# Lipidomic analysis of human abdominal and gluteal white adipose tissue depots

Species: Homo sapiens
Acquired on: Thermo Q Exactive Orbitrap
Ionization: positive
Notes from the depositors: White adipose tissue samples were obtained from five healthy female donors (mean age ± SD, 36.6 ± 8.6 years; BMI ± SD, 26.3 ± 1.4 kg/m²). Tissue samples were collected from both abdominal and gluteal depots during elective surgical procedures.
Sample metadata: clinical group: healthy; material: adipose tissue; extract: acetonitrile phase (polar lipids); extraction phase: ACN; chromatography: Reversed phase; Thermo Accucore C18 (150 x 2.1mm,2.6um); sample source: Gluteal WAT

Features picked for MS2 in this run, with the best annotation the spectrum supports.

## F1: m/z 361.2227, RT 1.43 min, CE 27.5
- + (≤ 10 %): 57.071 [C4H9+ from *CCCC] 111.008 [C5H3O3+] 139.003 147.029 157.014 [C6H5O5+] 164.921 189.076 245.139
- +++ (30–70 %): 185.081 [C9H13O4+ loss of C9H20O3]
- ++++ (> 70 %): 129.019 [C5H5O4+]
Annotation: C18H32O7, seen as [M+H]+. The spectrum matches Tributyl citrate, CCCCOC(=O)CC(O)(CC(=O)OCCCC)C(=O)OCCCC (MSI level 2). No standard was run, so an isomer is possible.

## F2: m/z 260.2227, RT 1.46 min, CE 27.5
- + (≤ 10 %): 57.071 [C4H9+] 71.086 [C5H11+ loss of C9H19NO3] 88.076 [C4H10NO+ loss of C10H20O2] 96.962 96.965 106.087 [C4H12NO2+ loss of C10H18O] 123.941
- ++ (10–30 %): 65.970 102.056 [C4H8NO2+ loss of C10H22O] 103.040 [C4H7O3+ loss of C10H23N] 120.066 [C4H10NO3+ loss of C10H20] 214.217 [C13H28NO+ loss of CH2O2]
- +++ (30–70 %): 129.019 130.022 184.206 [C12H26N+ loss of C2H4O3] 202.217 [C12H28NO+ loss of C2H2O2] 242.212 [C14H28NO2+ loss of H2O]
- ++++ (> 70 %): 260.223 [precursor]
Annotation: C14H30NO3+; most likely C14H29NO3 as [M+H]+. No structure assigned. (p = 0.91).
Possible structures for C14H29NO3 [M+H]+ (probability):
  CCCCCCCCCCN(CCO)C(=O)CO (in silico) 0.17
  none of these 0.83

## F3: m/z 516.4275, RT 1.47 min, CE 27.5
- + (≤ 10 %): 89.060 90.076 90.978 158.965 164.921 173.154 [C10H21O2+] 294.879
- ++ (10–30 %): 71.086 [C5H11+] 81.071 [C6H9+] 95.086 [C7H11+] 96.963 109.102 [C8H13+] 145.123 [C8H17O2+] 155.143 [C10H19O+]
- +++ (30–70 %): 57.071 [C4H9+] 327.254 [C19H35O4+ loss of C10H23NO2]
- ++++ (> 70 %): 127.112 [C8H15O+] 355.285 [C21H39O4+ loss of C8H19NO2]
Annotation: C29H58NO6+; most likely C29H54O6 as [M+NH4]+. No structure assigned. Likely class: Glycerolipids. (p = 0.98)

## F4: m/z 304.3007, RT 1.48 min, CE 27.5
- + (≤ 10 %): 58.066 [C3H8N+] 59.050 64.893 69.071 85.065 90.977 96.963 111.117 [C8H15+ loss of C13H23N] 113.060 164.921 182.118 251.180 267.051
- ++ (10–30 %): 91.055 [C7H7+] 212.238 [C14H30N+ loss of C7H8]
- ++++ (> 70 %): 304.301 [precursor]
Annotation: [M]+ of C21H38N: Benzododecinium, CCCCCCCCCCCC[N+](C)(C)Cc1ccccc1, or an isomer much like it. (p = 0.98).
Possible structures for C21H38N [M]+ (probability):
  Benzododecinium, CCCCCCCCCCCC[N+](C)(C)Cc1ccccc1 0.98
  none of these 0.02

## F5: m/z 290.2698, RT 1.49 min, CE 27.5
- + (≤ 10 %): 56.050 [C3H6N+] 57.071 [C4H9+] 58.066 [C3H8N+] 71.086 [C5H11+] 74.061 [C3H8NO+] 88.076 [C4H10NO+] 90.977 91.055 [C7H7+ loss of C9H29NO3] 96.963 96.966 107.967 118.087 [C5H12NO2+ loss of C11H24O] 123.118 [C9H15+ loss of C7H21NO3] 164.921 272.259 [C16H34NO2+ loss of H2O]
- ++ (10–30 %): 122.082 [C4H12NO3+ loss of C12H24] 242.248 [C15H32NO+ loss of CH4O2]
- ++++ (> 70 %): 290.270 [precursor]
Annotation: Ion formula C16H36NO3+; adduct and structure open. Likely class: Organonitrogen compounds. (p = 0.96).
Possible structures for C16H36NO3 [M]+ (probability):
  dodecyl-hydroxy-bis(2-hydroxyethyl)azanium, CCCCCCCCCCCC[N+](O)(CCO)CCO 0.30
  CCCCCCCCCCCC[N+](CO)(CO)CCO (in silico) 0.03
  none of these 0.67

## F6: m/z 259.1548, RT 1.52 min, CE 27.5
- + (≤ 10 %): 57.071 [C4H9+] 68.998 96.964 111.008 185.081 [C9H13O4+ loss of C4H10O] 189.076 199.149 203.107 259.152 [precursor]
- ++++ (> 70 %): 129.019 [C5H5O4+ loss of C8H18O]
Annotation: C13H23O5+; most likely C13H22O5 as [M+H]+. No structure assigned. Likely class: Keto acids and derivatives. (p = 0.97).
Possible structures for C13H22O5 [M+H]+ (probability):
  bis(2-methylpropyl) 3-oxopentanedioate, CC(C)COC(=O)CC(=O)CC(=O)OCC(C)C 0.09
  dibutyl 3-oxopentanedioate, CCCCOC(=O)CC(=O)CC(=O)OCCCC 0.08
  dibutyl 2-acetylpropanedioate, CCCCOC(=O)C(C(C)=O)C(=O)OCCCC 0.06
  bis(2-methylpropyl) 2-acetylpropanedioate, CC(=O)C(C(=O)OCC(C)C)C(=O)OCC(C)C 0.05
  none of these 0.72

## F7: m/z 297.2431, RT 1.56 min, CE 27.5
- ++ (10–30 %): 57.071 [C4H9+] 67.055 [C5H7+] 69.071 [C5H9+] 71.086 [C5H11+] 83.086 [C6H11+] 96.965 123.117 [C9H15+ loss of C9H18O3] 133.101 [C10H13+ loss of C8H20O3] 135.117 [C10H15+ loss of C8H18O3] 149.133 [C11H17+ loss of C7H16O3] 233.227 [C17H29+ loss of CH2O2 + H2O] 243.211 [C18H27+ loss of 3 H2O] 261.222 [C18H29O+ loss of 2 H2O]
- +++ (30–70 %): 81.071 [C6H9+] 95.086 [C7H11+] 109.102 [C8H13+ loss of C10H20O3] 121.102 [C9H13+ loss of C9H20O3]
- ++++ (> 70 %): 279.232 [C18H31O2+ loss of H2O]
Annotation: Ion formula C18H33O3+; adduct and structure open. (p = 1.00)

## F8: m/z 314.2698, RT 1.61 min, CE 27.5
- ++ (10–30 %): 57.071 [C4H9+] 81.071 [C6H9+] 89.061 90.056 90.977 96.962 96.966 103.039 [C4H7O3+] 107.086 [C8H11+] 121.102 [C9H13+ loss of C9H23NO3] 135.117 [C10H15+ loss of C8H21NO3] 149.024 150.027 261.222 [C18H29O+ loss of 2 H2O + NH3]
- +++ (30–70 %): 95.086 [C7H11+] 279.232 [C18H31O2+ loss of H2O + NH3]
- ++++ (> 70 %): 91.055 [C7H7+] 92.058
Annotation: Ion formula C18H36NO3+; adduct and structure open. (p = 1.00)

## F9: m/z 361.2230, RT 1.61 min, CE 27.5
- + (≤ 10 %): 57.071 [C4H9+ from *CCCC] 111.008 [C5H3O3+] 139.003 147.029 157.014 [C6H5O5+] 164.921 189.076 217.071 245.139
- +++ (30–70 %): 185.081 [C9H13O4+ loss of C9H20O3]
- ++++ (> 70 %): 129.019 [C5H5O4+]
Annotation: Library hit: Tributyl citrate; C18H32O7; [M+H]+; C(=O)(OCCCC)C(O)(CC(=O)OCCCC)CC(=O)OCCCC. Compound class: Carboxylic acids and derivatives.

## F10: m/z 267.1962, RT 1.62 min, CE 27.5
- + (≤ 10 %): 57.071 [C4H9+] 65.984 81.071 95.086 98.985 109.102 119.086 121.102 123.117 147.081 159.042 221.190 231.175 249.185 267.196 [precursor]
- ++ (10–30 %): 165.091 [C10H13O2+ loss of C6H14O] 183.102 [C10H15O3+ loss of C6H12]
- ++++ (> 70 %): 211.133 [C12H19O3+ loss of C4H8]
Annotation: Ion formula C16H27O3+; adduct and structure open. (p = 0.99)

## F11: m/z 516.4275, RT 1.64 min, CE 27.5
- + (≤ 10 %): 67.055 [C5H7+] 71.086 [C5H11+] 85.102 [C6H13+] 89.060 90.977 107.967 164.921
- ++ (10–30 %): 81.071 [C6H9+] 95.086 [C7H11+] 96.964 109.102 [C8H13+] 145.123 [C8H17O2+] 155.143 [C10H19O+] 294.879
- +++ (30–70 %): 57.071 [C4H9+] 127.112 [C8H15O+] 327.254 [C19H35O4+ loss of C10H23NO2]
- ++++ (> 70 %): 355.285 [C21H39O4+ loss of C8H19NO2]
Annotation: C29H58NO6+; most likely C29H54O6 as [M+NH4]+. No structure assigned. Likely class: Glycerolipids. (p = 0.99)

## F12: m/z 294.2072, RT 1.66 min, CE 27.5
- + (≤ 10 %): 59.050 65.894 71.086 87.045 101.060 [C5H9O2+ loss of C12H19NO] 175.112 [C12H15O+ loss of C5H13NO2] 179.107 [C11H15O2+ loss of C6H13NO] 263.165 [C16H23O3+ loss of CH5N] 277.216
- ++ (10–30 %): 57.071 [C4H9+] 65.896 96.964 164.921 165.055 [C9H9O3+ loss of C8H19N] 281.175
- +++ (30–70 %): 161.096 [C11H13O+ loss of C6H15NO2] 203.107
- ++++ (> 70 %): 221.118 [C13H17O3+ loss of C4H11N]
Annotation: Ion formula C17H28NO3+; adduct and structure open. (p = 1.00)

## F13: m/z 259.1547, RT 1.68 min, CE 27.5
- + (≤ 10 %): 57.071 [C4H9+] 68.998 129.055 154.970 185.081 [C9H13O4+ loss of C4H10O] 189.076 259.152 [precursor]
- ++++ (> 70 %): 129.019 [C5H5O4+ loss of C8H18O]
Annotation: C13H23O5+; most likely C13H22O5 as [M+H]+. No structure assigned. (p = 0.97).
Possible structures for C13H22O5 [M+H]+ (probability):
  bis(2-methylpropyl) 3-oxopentanedioate, CC(C)COC(=O)CC(=O)CC(=O)OCC(C)C 0.09
  dibutyl 3-oxopentanedioate, CCCCOC(=O)CC(=O)CC(=O)OCCCC 0.08
  dibutyl 2-acetylpropanedioate, CCCCOC(=O)C(C(C)=O)C(=O)OCCCC 0.06
  bis(2-methylpropyl) 2-acetylpropanedioate, CC(=O)C(C(=O)OCC(C)C)C(=O)OCC(C)C 0.05
  none of these 0.72

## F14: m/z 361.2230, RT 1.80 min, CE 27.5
- + (≤ 10 %): 57.071 [C4H9+ from *CCCC] 139.003 147.029 157.014 [C6H5O5+] 164.921 189.076 217.071 245.139
- +++ (30–70 %): 185.081 [C9H13O4+ loss of C9H20O3]
- ++++ (> 70 %): 129.019 [C5H5O4+]
Annotation: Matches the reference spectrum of Tributyl citrate. Formula C18H32O7, ion [M+H]+, structure C(C(=O)OCCCC)C(O)(CC(=O)OCCCC)C(=O)OCCCC. (Carboxylic acids and derivatives)

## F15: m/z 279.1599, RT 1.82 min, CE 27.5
- + (≤ 10 %): 59.050 81.071 87.045 90.977 95.086 96.964 101.060 109.102 121.102 121.123 164.921 167.034 [C8H7O4+ loss of C8H16]
- ++ (10–30 %): 80.949 191.071 [C11H11O3+ loss of C5H12O] 209.081 [C11H13O4+ loss of C5H10]
- +++ (30–70 %): 57.071 [C4H9+]
- ++++ (> 70 %): 149.024 [C8H5O3+ loss of C8H18O]
Annotation: C16H23O4+; most likely C16H22O4 as [M+H]+. No structure assigned. Likely class: Benzene and substituted derivatives. (p = 0.96).
Possible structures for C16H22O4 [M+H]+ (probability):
  2-O-pentan-2-yl 1-O-propyl benzene-1,2-dicarboxylate, CCCOC(=O)c1ccccc1C(=O)OC(C)CCC 0.06
  Dibutyl phthalate, CCCCOC(=O)c1ccccc1C(=O)OCCCC 0.04
  Diisobutyl phthalate, CC(C)COC(=O)c1ccccc1C(=O)OCC(C)C 0.03
  none of these 0.87

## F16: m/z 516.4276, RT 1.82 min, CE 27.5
- + (≤ 10 %): 67.055 [C5H7+] 85.102 [C6H13+] 89.060 90.977 104.108 173.155 [C10H21O2+]
- ++ (10–30 %): 71.086 [C5H11+] 81.071 [C6H9+] 95.086 [C7H11+] 96.963 109.102 [C8H13+] 145.123 [C8H17O2+] 155.143 [C10H19O+] 294.880
- +++ (30–70 %): 57.071 [C4H9+] 127.112 [C8H15O+]
- ++++ (> 70 %): 327.254 [C19H35O4+ loss of C10H23NO2] 355.285 [C21H39O4+ loss of C8H19NO2]
Annotation: C29H58NO6+; most likely C29H54O6 as [M+NH4]+. No structure assigned. Likely class: Glycerolipids. (p = 0.99)

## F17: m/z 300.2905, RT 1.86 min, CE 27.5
- + (≤ 10 %): 57.071 [C4H9+] 58.066 [C3H8N+] 71.086 [C5H11+] 85.102 [C6H13+] 96.965 100.076 [C5H10NO+] 102.092 [C5H12NO+ loss of C13H26O] 123.117 [C9H15+ loss of C9H23NO2] 133.086 180.895 193.139 202.108 216.124
- ++ (10–30 %): 89.060 104.071 [C4H10NO2+ loss of C14H28]
- +++ (30–70 %): 164.921 282.280 [C18H36NO+ loss of H2O]
- ++++ (> 70 %): 300.290 [precursor]
Annotation: Ion formula C18H38NO2+; adduct and structure open. (p = 0.99).
Possible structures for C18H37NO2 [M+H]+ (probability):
  3-dehydro-sphinganine, CCCCCCCCCCCCCCCC(=O)C(N)CO 0.09
  none of these 0.91

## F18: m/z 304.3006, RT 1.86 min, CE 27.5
- + (≤ 10 %): 58.066 [C3H8N+] 90.913 90.977 91.125 96.963 106.951 111.117 [C8H15+ loss of C13H23N] 152.077 164.921 182.118 199.228 229.217 271.148
- ++ (10–30 %): 91.055 [C7H7+] 212.238 [C14H30N+ loss of C7H8]
- ++++ (> 70 %): 304.300 [precursor]
Annotation: [M]+ of C21H38N: Benzododecinium, CCCCCCCCCCCC[N+](C)(C)Cc1ccccc1, or an isomer much like it. Likely class: Benzene and substituted derivatives. (p = 0.97).
Possible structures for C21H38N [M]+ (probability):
  Benzododecinium, CCCCCCCCCCCC[N+](C)(C)Cc1ccccc1 0.97
  none of these 0.03

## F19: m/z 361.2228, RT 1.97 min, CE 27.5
- + (≤ 10 %): 57.071 [C4H9+ from *CCCC] 68.998 [C3HO2+] 139.003 147.029 157.014 [C6H5O5+] 189.076 199.061 217.071 245.139
- +++ (30–70 %): 185.081 [C9H13O4+ loss of C9H20O3]
- ++++ (> 70 %): 129.019 [C5H5O4+]
Annotation: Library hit: Tributyl citrate; C18H32O7; [M+H]+; C(=O)(CC(O)(CC(=O)OCCCC)C(=O)OCCCC)OCCCC. A positional isomer or stereoisomer could give the same spectrum. Belongs to Organic acids and derivatives / Carboxylic acids and derivatives.

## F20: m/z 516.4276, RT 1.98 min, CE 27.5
- + (≤ 10 %): 104.107 158.964 164.921 226.952 278.896 371.162
- ++ (10–30 %): 71.086 [C5H11+] 81.071 [C6H9+] 85.102 [C6H13+] 95.086 [C7H11+] 96.964 109.102 [C8H13+] 145.122 [C8H17O2+] 155.143 [C10H19O+]
- +++ (30–70 %): 57.071 [C4H9+] 127.112 [C8H15O+] 327.254 [C19H35O4+ loss of C10H23NO2]
- ++++ (> 70 %): 355.285 [C21H39O4+ loss of C8H19NO2]
Annotation: C29H58NO6+; most likely C29H54O6 as [M+NH4]+. No structure assigned. Likely class: Glycerolipids. (p = 0.98)

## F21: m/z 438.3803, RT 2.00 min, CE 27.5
- + (≤ 10 %): 85.102 [C6H13+] 172.941 183.050 223.262 323.779 405.033
- ++ (10–30 %): 57.071 [C4H9+] 71.086 [C5H11+] 80.949 90.977 96.964 107.967 149.118 [C7H17O3+] 164.921 177.113
- +++ (30–70 %): 239.150 [C10H23O6+ loss of C13H29N]
- ++++ (> 70 %): 89.060 133.086
Annotation: C23H52NO6+; most likely C23H48O6 as [M+NH4]+. No structure assigned. (p = 0.92).
Possible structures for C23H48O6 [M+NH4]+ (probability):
  2-[2-[2-[2-(2-tridecoxyethoxy)ethoxy]ethoxy]ethoxy]ethanol, CCCCCCCCCCCCCOCCOCCOCCOCCOCCO 0.30
  CCCCCCCCCCCC(C)OCCOCCOCCOCCOCCO (in silico) 0.07
  none of these 0.63

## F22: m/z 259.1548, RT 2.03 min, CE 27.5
- + (≤ 10 %): 57.071 [C4H9+] 68.998 129.055 154.969 185.081 189.076 259.152 [precursor]
- ++++ (> 70 %): 129.019 [C5H5O4+ loss of C8H18O]
Annotation: C13H23O5+; most likely C13H22O5 as [M+H]+. No structure assigned. (p = 0.97).
Possible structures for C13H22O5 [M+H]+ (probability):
  bis(2-methylpropyl) 3-oxopentanedioate, CC(C)COC(=O)CC(=O)CC(=O)OCC(C)C 0.09
  dibutyl 3-oxopentanedioate, CCCCOC(=O)CC(=O)CC(=O)OCCCC 0.08
  dibutyl 2-acetylpropanedioate, CCCCOC(=O)C(C(C)=O)C(=O)OCCCC 0.06
  bis(2-methylpropyl) 2-acetylpropanedioate, CC(=O)C(C(=O)OCC(C)C)C(=O)OCC(C)C 0.05
  none of these 0.72

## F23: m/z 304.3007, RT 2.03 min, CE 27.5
- + (≤ 10 %): 56.054 58.066 [C3H8N+] 61.961 66.049 75.952 76.991 82.946 90.977 96.963 96.966 182.118
- ++ (10–30 %): 91.055 [C7H7+] 212.238 [C14H30N+ loss of C7H8]
- ++++ (> 70 %): 304.301 [precursor]
Annotation: [M]+ of C21H38N: Benzododecinium, CCCCCCCCCCCC[N+](C)(C)Cc1ccccc1, or an isomer much like it. (p = 0.98).
Possible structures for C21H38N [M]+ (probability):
  Benzododecinium, CCCCCCCCCCCC[N+](C)(C)Cc1ccccc1 0.98
  none of these 0.02

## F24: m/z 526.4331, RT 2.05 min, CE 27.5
- + (≤ 10 %): 87.045 [C4H7O2+] 90.978 107.071 [C4H11O3+] 107.967 239.150 [C10H23O6+] 327.202 [C14H31O8+ loss of C13H29N] 337.802 507.533
- ++ (10–30 %): 57.071 [C4H9+] 71.086 [C5H11+] 85.102 [C6H13+] 96.964 149.118 [C7H17O3+] 164.921 177.113
- +++ (30–70 %): 65.985
- ++++ (> 70 %): 89.060 133.086
Annotation: C27H60NO8+; most likely C27H56O8 as [M+NH4]+. No structure assigned. (p = 0.92).
Possible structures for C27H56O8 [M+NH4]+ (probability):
  CCCCCCCCCCCCCOCCOCCOCCOCCOCCOCCOCCO 0.30
  CC(C)CCCCCCCCCCOCCOCCOCCOCCOCCOCCOCCO 0.07
  none of these 0.63

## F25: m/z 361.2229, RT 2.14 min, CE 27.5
- + (≤ 10 %): 57.071 [C4H9+ from *CCCC] 139.003 147.029 157.014 [C6H5O5+] 164.921 189.076 217.071 245.139
- +++ (30–70 %): 185.081 [C9H13O4+ loss of C9H20O3]
- ++++ (> 70 %): 129.019 [C5H5O4+]
Annotation: Tributyl citrate, C18H32O7, [M+H]+, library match (level 2). SMILES O=C(CC(O)(CC(=O)OCCCC)C(=O)OCCCC)OCCCC A positional isomer or stereoisomer could give the same spectrum.

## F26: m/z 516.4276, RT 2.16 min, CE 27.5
- + (≤ 10 %): 89.060 90.977 137.133 [C10H17+] 173.154 [C10H21O2+]
- ++ (10–30 %): 71.086 [C5H11+] 81.071 [C6H9+] 85.102 [C6H13+] 95.086 [C7H11+] 104.108 109.102 [C8H13+] 145.123 [C8H17O2+] 155.143 [C10H19O+] 164.921
- +++ (30–70 %): 57.071 [C4H9+] 96.964 127.112 [C8H15O+]
- ++++ (> 70 %): 327.253 [C19H35O4+ loss of C10H23NO2] 355.285 [C21H39O4+ loss of C8H19NO2]
Annotation: C29H58NO6+; most likely C29H54O6 as [M+NH4]+. No structure assigned. Likely class: Glycerolipids. (p = 0.98)

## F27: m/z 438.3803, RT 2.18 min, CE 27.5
- + (≤ 10 %): 80.949 107.967 121.123 149.118 [C7H17O3+] 151.097 [C6H15O4+] 207.124 [C9H19O5+] 350.809
- ++ (10–30 %): 57.071 [C4H9+] 71.086 [C5H11+] 85.102 [C6H13+] 90.977 96.964 107.071 [C4H11O3+] 164.921 177.113
- +++ (30–70 %): 239.149 [C10H23O6+ loss of C13H29N]
- ++++ (> 70 %): 89.060 133.086
Annotation: C23H52NO6+; most likely C23H48O6 as [M+NH4]+. No structure assigned. (p = 0.91).
Possible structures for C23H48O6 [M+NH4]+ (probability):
  2-[2-[2-[2-(2-tridecoxyethoxy)ethoxy]ethoxy]ethoxy]ethanol, CCCCCCCCCCCCCOCCOCCOCCOCCOCCO 0.30
  CCCCCCCCCCCC(C)OCCOCCOCCOCCOCCO (in silico) 0.07
  none of these 0.63

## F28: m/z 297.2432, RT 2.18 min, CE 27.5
- +++ (30–70 %): 57.071 [C4H9+] 67.055 [C5H7+] 69.071 [C5H9+] 71.086 [C5H11+] 81.071 [C6H9+] 83.086 [C6H11+] 96.963 103.040 [C4H7O3+ loss of C14H26] 109.102 [C8H13+ loss of C10H20O3] 121.102 [C9H13+ loss of C9H20O3] 123.117 [C9H15+ loss of C9H18O3] 166.917 281.051 283.031 297.242 [precursor]
- ++++ (> 70 %): 95.086 [C7H11+] 135.117 [C10H15+ loss of C8H18O3] 279.233 [C18H31O2+ loss of H2O]
Annotation: Ion formula C18H33O3+; adduct and structure open. (p = 1.00)

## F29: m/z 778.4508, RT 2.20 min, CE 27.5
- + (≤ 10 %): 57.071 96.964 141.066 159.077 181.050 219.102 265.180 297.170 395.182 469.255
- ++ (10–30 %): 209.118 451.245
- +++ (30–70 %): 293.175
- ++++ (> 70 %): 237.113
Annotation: Unassigned.
